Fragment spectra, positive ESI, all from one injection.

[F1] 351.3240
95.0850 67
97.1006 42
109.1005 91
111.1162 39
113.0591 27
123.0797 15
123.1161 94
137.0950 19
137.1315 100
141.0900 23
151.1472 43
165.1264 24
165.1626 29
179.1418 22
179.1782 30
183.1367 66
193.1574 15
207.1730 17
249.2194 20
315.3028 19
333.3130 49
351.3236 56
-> Ion formula C23H43O2+; adduct and structure open. Observed at 2255 s.
Assigned peaks: 95.0850: C7H11+; 97.1006: C7H13+; 109.1005: C8H13+; 111.1162: C8H15+; 113.0591: C6H9O2+; 123.0797: C8H11O+; 123.1161: C9H15+; 137.0950: C9H13O+; 137.1315: C10H17+; 141.0900: C8H13O2+; 151.1472: C11H19+; 165.1264: C11H17O+; 165.1626: C12H21+; 179.1418: C12H19O+; 179.1782: C13H23+; 183.1367: C11H19O2+; 193.1574: C13H21O+; 207.1730: C14H23O+; 249.2194: C17H29O+; 315.3028: C23H39+; 333.3130: C23H41O+; 351.3236: C23H43O2+ precursor

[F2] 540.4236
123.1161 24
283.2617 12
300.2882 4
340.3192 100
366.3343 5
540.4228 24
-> Ion C31H58NO6+, likely [M+H]+ of C31H57NO6; structure open. Class: Fatty Acyls. Observed at 2248 s.
Candidates for C31H57NO6 [M+H]+, with the chance of each: CCCCCCCCCCCCCCCC(=O)OCCN1C(C)(C)CC(OC(=O)CCC(=O)O)CC1(C)C (in silico) 0.22; other 0.78
Assigned peaks: 123.1161: C9H15+; 283.2617: C18H35O2+; 340.3192: C21H42NO2+; 366.3343: C23H44NO2+; 540.4228: C31H58NO6+ precursor

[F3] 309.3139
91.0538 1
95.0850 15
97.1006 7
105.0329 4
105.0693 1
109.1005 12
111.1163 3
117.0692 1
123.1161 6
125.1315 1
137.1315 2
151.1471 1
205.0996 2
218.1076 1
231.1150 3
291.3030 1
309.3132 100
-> Ion formula C21H41O+; adduct and structure open. Observed at 2287 s.
Assigned peaks: 95.0850: C7H11+; 97.1006: C7H13+; 109.1005: C8H13+; 111.1163: C8H15+; 123.1161: C9H15+; 125.1315: C9H17+; 137.1315: C10H17+; 151.1471: C11H19+; 309.3132: C21H41O+ precursor

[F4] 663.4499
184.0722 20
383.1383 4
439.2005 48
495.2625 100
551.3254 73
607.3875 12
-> Neutral formula C42H63O4P ([M+H]+); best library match Tris(2,4-di-tert-butylphenyl)phosphate, SMILES CC(C)(C)c1ccc(OP(=O)(Oc2ccc(C(C)(C)C)cc2C(C)(C)C)Oc2ccc(C(C)(C)C)cc2C(C)(C)C)c(C(C)(C)C)c1. (Organic acids and derivatives > Organic phosphoric acids and derivatives). Observed at 2256 s.
Assigned peaks: 383.1383: C22H24O4P+; 439.2005: C26H32O4P+; 495.2625: C30H40O4P+; 551.3254: C34H48O4P+; 607.3875: C38H56O4P+

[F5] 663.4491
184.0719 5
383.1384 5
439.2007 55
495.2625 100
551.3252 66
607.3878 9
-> [M+H]+ of Tris(2,4-di-tert-butylphenyl)phosphate (C42H63O4P); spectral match. CC(C)(C)c1ccc(OP(=O)(Oc2ccc(C(C)(C)C)cc2C(C)(C)C)Oc2ccc(C(C)(C)C)cc2C(C)(C)C)c(C(C)(C)C)c1. Observed at 2318 s.
Assigned peaks: 383.1384: C22H24O4P+; 439.2007: C26H32O4P+; 495.2625: C30H40O4P+; 551.3252: C34H48O4P+; 607.3878: C38H56O4P+

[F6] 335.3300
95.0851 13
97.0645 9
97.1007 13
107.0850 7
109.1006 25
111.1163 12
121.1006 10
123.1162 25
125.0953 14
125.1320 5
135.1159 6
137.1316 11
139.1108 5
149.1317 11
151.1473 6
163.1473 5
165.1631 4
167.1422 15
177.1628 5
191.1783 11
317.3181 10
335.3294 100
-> Level 3: related to the [M+H-H2O]+ ion of Lactobacillic acid, CCCCCCC1CC1CCCCCCCCCC(=O)O, with +C4H8 (+56.0626 Da). Ion formula C23H43O+. The formula is firmer than the structure. Observed at 2362 s.
Assigned peaks: 95.0851: C7H11+; 97.0645: C6H9O+; 97.1007: C7H13+; 107.0850: C8H11+; 109.1006: C8H13+; 111.1163: C8H15+; 121.1006: C9H13+; 123.1162: C9H15+; 125.0953: C8H13O+; 125.1320: C9H17+; 135.1159: C10H15+; 137.1316: C10H17+; 139.1108: C9H15O+; 149.1317: C11H17+; 151.1473: C11H19+; 163.1473: C12H19+; 165.1631: C12H21+; 167.1422: C11H19O+; 177.1628: C13H21+; 191.1783: C14H23+; 317.3181: C23H41+; 335.3294: C23H43O+ precursor

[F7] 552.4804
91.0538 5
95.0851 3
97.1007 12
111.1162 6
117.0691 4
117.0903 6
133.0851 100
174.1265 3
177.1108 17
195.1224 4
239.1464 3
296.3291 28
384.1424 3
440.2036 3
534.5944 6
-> Ion formula C30H66NO7+; adduct and structure open. Class: Organooxygen compounds. Observed at 2314 s.
Assigned peaks: 91.0538: C7H7+; 97.1007: C7H13+; 111.1162: C8H15+; 117.0691: C9H9+; 117.0903: C6H13O2+; 296.3291: C20H42N+

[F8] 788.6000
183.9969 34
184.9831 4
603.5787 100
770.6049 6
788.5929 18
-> No confident match or formula. Observed at 2322 s.

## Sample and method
Sample origin: Homo sapiens
Instrument: LTQ Orbitrap Velos
Extract: MPLEx chloroform/methanol, lipid phase
Material: primary human airway epithelial cells
Method: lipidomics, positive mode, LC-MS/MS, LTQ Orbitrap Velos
Treatment: icMERS-CoV infection
Time: 48 h
Title: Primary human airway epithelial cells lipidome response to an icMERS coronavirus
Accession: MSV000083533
